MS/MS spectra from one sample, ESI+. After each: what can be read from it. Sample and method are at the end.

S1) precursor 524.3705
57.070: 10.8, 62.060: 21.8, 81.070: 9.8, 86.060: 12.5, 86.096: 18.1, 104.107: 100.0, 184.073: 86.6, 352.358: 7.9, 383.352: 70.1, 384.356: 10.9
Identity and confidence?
Composition C26H55NO7P+; not identified further. Class: Glycerophospholipids. It comes off at 5.4 min.
Fragment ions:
- 383.352 C24H47O3+ (loss of C2H8NO4P)
- 352.358 C23H46NO+ (loss of C3H9O6P)
- 184.073 C5H15NO4P+
- 104.107 C5H14NO+
- 86.096 C5H12N+
- 86.060 C4H8NO+
- 81.070 C6H9+
- 62.060 C2H8NO+
- 57.070 C4H9+

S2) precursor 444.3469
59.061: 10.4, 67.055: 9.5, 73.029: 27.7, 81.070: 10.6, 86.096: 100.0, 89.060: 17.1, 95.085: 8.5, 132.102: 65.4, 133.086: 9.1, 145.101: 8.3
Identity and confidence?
Ion C28H46NO3+, likely [M+H]+ of C28H45NO3; structure open. Class: Carboxylic acids and derivatives. It comes off at 5.4 min.
Fragment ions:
- 145.101 C11H13+
- 132.102 C6H14NO2+
- 95.085 C7H11+
- 86.096 C5H12N+
- 81.070 C6H9+
- 73.029 C3H5O2+
- 67.055 C5H7+

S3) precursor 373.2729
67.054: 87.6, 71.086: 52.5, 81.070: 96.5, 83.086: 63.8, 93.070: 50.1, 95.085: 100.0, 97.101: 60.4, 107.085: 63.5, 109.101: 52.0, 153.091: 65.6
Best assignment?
Composition C24H37O3+; not identified further. It comes off at 5.4 min.
Fragment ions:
- 153.091 C9H13O2+
- 109.101 C8H13+
- 107.085 C8H11+
- 97.101 C7H13+
- 95.085 C7H11+
- 93.070 C7H9+
- 83.086 C6H11+
- 81.070 C6H9+
- 71.086 C5H11+
- 67.054 C5H7+

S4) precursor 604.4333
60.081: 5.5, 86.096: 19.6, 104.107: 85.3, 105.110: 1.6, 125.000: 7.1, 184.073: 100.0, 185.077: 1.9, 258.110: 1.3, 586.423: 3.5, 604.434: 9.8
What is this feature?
lysophosphatidylcholine; LPC 24:2; C32H62NO7P; [M+H]+. The chain is known only by its carbons and double bonds. It comes off at 5.4 min.
Fragment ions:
- 604.434 C32H63NO7P+ (precursor)
- 184.073 C5H15NO4P+
- 125.000 C2H6O4P+
- 104.107 C5H14NO+
- 86.096 C5H12N+
- 60.081 C3H10N+

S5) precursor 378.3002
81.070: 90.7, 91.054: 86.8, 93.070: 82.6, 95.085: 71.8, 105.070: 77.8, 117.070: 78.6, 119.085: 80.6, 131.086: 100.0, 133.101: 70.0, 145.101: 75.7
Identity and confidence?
Composition C23H40NO3+; not identified further. It comes off at 5.4 min.
Fragment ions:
- 145.101 C11H13+
- 133.101 C10H13+
- 131.086 C10H11+
- 119.085 C9H11+
- 117.070 C9H9+
- 105.070 C8H9+
- 95.085 C7H11+
- 93.070 C7H9+
- 91.054 C7H7+
- 81.070 C6H9+

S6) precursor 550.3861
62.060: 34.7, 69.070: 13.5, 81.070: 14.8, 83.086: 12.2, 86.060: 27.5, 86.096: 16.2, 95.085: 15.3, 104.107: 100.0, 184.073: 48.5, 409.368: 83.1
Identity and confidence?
Composition C28H57NO7P+; not identified further. Class: Glycerophospholipids. It comes off at 5.4 min.
Fragment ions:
- 409.368 C26H49O3+ (loss of C2H8NO4P)
- 184.073 C5H15NO4P+
- 104.107 C5H14NO+
- 95.085 C7H11+
- 86.096 C5H12N+
- 86.060 C4H8NO+
- 83.086 C6H11+
- 81.070 C6H9+
- 69.070 C5H9+
- 62.060 C2H8NO+

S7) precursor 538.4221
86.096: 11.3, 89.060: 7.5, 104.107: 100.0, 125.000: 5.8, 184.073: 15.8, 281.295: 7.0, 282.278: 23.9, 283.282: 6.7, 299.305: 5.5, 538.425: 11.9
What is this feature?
Ion C28H61NO6P+, likely [M+H]+ of C28H60NO6P; structure open. Class: Glycerophospholipids. It comes off at 5.5 min.
Fragment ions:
- 538.425 C28H61NO6P+ (precursor)
- 282.278 C18H36NO+
- 184.073 C5H15NO4P+
- 125.000 C2H6O4P+
- 104.107 C5H14NO+
- 86.096 C5H12N+

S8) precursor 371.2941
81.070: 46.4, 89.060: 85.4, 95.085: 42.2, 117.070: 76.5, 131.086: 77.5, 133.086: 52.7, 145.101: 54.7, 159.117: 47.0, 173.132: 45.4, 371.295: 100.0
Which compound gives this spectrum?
Composition C25H39O2+; not identified further. It comes off at 5.5 min.
Fragment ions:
- 371.295 C25H39O2+ (precursor)
- 173.132 C13H17+ (loss of C12H22O2)
- 159.117 C12H15+
- 145.101 C11H13+
- 131.086 C10H11+
- 117.070 C9H9+
- 95.085 C7H11+
- 81.070 C6H9+

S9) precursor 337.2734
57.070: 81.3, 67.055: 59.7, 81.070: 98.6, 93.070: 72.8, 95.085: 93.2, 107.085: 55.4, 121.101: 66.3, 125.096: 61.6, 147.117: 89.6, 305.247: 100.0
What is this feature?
Level 3: related to FA 18:3;O, with +C3H6 (+42.0470 Da). That gives C21H36O3 ([M+H]+). The link is tentative. It comes off at 5.5 min.
Fragment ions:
- 147.117 C11H15+ (loss of C10H22O3)
- 125.096 C8H13O+
- 121.101 C9H13+
- 107.085 C8H11+
- 95.085 C7H11+
- 93.070 C7H9+
- 81.070 C6H9+
- 67.055 C5H7+
- 57.070 C4H9+

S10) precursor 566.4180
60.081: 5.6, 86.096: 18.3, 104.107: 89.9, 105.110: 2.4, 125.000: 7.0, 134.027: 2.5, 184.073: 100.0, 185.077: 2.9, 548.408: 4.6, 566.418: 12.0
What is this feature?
Fragments are those of a lysophosphatidylcholine. Mass fits LPC 21:0, C29H60NO7P, as [M+H]+. It comes off at 5.5 min.
Fragment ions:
- 566.418 C29H61NO7P+ (precursor)
- 548.408 C29H59NO6P+ (loss of H2O)
- 184.073 C5H15NO4P+
- 125.000 C2H6O4P+
- 104.107 C5H14NO+
- 86.096 C5H12N+
- 60.081 C3H10N+

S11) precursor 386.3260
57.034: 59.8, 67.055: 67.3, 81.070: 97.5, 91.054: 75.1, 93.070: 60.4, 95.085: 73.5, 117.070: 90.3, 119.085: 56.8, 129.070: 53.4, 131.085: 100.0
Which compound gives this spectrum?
Tentative composition C22H44NO4+. It comes off at 5.6 min.
Fragment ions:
- 131.085 C10H11+
- 129.070 C10H9+
- 119.085 C9H11+
- 117.070 C9H9+
- 95.085 C7H11+
- 93.070 C7H9+
- 91.054 C7H7+
- 81.070 C6H9+
- 67.055 C5H7+
- 57.034 C3H5O+

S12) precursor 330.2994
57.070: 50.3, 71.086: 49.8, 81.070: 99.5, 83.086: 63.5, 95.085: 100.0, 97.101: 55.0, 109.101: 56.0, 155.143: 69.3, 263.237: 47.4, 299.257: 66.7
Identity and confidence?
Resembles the [M+NH4]+ spectrum of MG 18:2 (m/z 372.3108); the precursor differs by -C2H2O. So [M+NH4]+ of C19H36O3. The scaffold is a hypothesis. It comes off at 5.6 min.
Fragment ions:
- 263.237 C18H31O+ (loss of CH9NO2)
- 155.143 C10H19O+ (loss of C9H21NO2)
- 109.101 C8H13+
- 97.101 C7H13+
- 95.085 C7H11+
- 83.086 C6H11+
- 81.070 C6H9+
- 71.086 C5H11+
- 57.070 C4H9+

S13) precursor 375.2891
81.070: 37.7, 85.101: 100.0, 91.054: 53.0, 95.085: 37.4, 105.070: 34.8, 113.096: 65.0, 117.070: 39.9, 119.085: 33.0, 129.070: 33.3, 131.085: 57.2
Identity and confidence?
Tentative composition C24H39O3+. It comes off at 5.6 min.
Fragment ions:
- 131.085 C10H11+
- 129.070 C10H9+
- 119.085 C9H11+
- 117.070 C9H9+
- 113.096 C7H13O+
- 105.070 C8H9+
- 95.085 C7H11+
- 91.054 C7H7+
- 85.101 C6H13+
- 81.070 C6H9+

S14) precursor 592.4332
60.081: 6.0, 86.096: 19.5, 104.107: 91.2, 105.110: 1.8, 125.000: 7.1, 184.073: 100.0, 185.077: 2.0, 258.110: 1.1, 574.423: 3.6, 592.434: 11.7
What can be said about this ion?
Level 3: LPC 23:1 | C31H62NO7P | [M+H]+. It comes off at 5.6 min.
Fragment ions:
- 592.434 C31H63NO7P+ (precursor)
- 184.073 C5H15NO4P+
- 125.000 C2H6O4P+
- 104.107 C5H14NO+
- 86.096 C5H12N+
- 60.081 C3H10N+

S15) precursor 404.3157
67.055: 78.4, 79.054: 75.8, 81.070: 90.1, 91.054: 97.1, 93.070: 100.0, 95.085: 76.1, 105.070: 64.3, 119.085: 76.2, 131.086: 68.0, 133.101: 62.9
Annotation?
Composition C25H42NO3+; not identified further. It comes off at 5.6 min.
Fragment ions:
- 133.101 C10H13+
- 131.086 C10H11+
- 119.085 C9H11+
- 105.070 C8H9+
- 95.085 C7H11+
- 93.070 C7H9+
- 91.054 C7H7+
- 81.070 C6H9+
- 79.054 C6H7+
- 67.055 C5H7+

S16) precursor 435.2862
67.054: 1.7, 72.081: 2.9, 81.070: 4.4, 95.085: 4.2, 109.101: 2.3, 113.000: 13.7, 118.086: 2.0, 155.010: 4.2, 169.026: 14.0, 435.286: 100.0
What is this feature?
Ion C22H44O6P+, likely [M+H]+ of C22H43O6P; structure open. It comes off at 5.7 min.
Possible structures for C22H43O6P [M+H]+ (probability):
- 0.15 CCCCCCCCC=CCCCCCCC=COCC(O)COP(=O)(O)OC (in silico)
- 0.85 something else
Fragment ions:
- 435.286 C22H44O6P+ (precursor)
- 169.026 C4H10O5P+
- 155.010 C3H8O5P+
- 113.000 CH6O4P+
- 109.101 C8H13+
- 95.085 C7H11+
- 81.070 C6H9+
- 67.054 C5H7+

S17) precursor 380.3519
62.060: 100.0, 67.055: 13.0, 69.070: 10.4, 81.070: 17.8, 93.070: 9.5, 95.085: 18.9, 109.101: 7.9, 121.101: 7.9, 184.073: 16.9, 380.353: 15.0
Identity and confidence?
Level 3: NAE 22:2 | C24H45NO2 | [M+H]+. It comes off at 5.7 min.
Fragment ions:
- 380.353 C24H46NO2+ (precursor)
- 121.101 C9H13+
- 109.101 C8H13+
- 95.085 C7H11+
- 93.070 C7H9+
- 81.070 C6H9+
- 69.070 C5H9+
- 67.055 C5H7+
- 62.060 C2H8NO+

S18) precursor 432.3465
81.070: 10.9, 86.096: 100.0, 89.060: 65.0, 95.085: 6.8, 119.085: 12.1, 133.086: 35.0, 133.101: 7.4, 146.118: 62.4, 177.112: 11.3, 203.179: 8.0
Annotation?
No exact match. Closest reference: FA 20:4 amide of leucine ([M+H]+ 418.3316), shifted by +14.0157 (+CH2). Formula C27H45NO3, [M+H]+. The scaffold is a hypothesis. It comes off at 5.7 min.
Fragment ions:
- 203.179 C15H23+
- 146.118 C7H16NO2+
- 133.101 C10H13+
- 119.085 C9H11+
- 95.085 C7H11+
- 86.096 C5H12N+
- 81.070 C6H9+

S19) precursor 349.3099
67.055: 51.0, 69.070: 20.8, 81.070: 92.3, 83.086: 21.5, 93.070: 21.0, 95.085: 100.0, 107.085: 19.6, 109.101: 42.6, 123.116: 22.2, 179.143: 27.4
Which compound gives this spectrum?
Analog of FA 18:3 methyl ester; mass difference +56.0626, +C4H8. Formula C23H40O2, [M+H]+. Most simply C4H8 more (longer chain), position undetermined. The link is tentative. It comes off at 5.8 min.
Fragment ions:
- 179.143 C12H19O+ (loss of C11H22O)
- 123.116 C9H15+
- 109.101 C8H13+
- 107.085 C8H11+
- 95.085 C7H11+
- 93.070 C7H9+
- 83.086 C6H11+
- 81.070 C6H9+
- 69.070 C5H9+
- 67.055 C5H7+

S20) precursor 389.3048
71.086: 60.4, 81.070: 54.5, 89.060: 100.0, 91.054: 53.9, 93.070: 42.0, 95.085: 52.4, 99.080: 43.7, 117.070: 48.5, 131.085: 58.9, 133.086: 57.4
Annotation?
Composition C25H41O3+; not identified further. It comes off at 5.8 min.
Fragment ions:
- 131.085 C10H11+
- 117.070 C9H9+
- 99.080 C6H11O+
- 95.085 C7H11+
- 93.070 C7H9+
- 91.054 C7H7+
- 81.070 C6H9+
- 71.086 C5H11+

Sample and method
Source given for the study: environmental samples
Instrument: Q Exactive
Preparation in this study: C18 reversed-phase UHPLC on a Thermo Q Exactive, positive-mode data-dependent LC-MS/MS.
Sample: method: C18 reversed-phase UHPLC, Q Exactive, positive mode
Study: EMP 500 Metabolomics
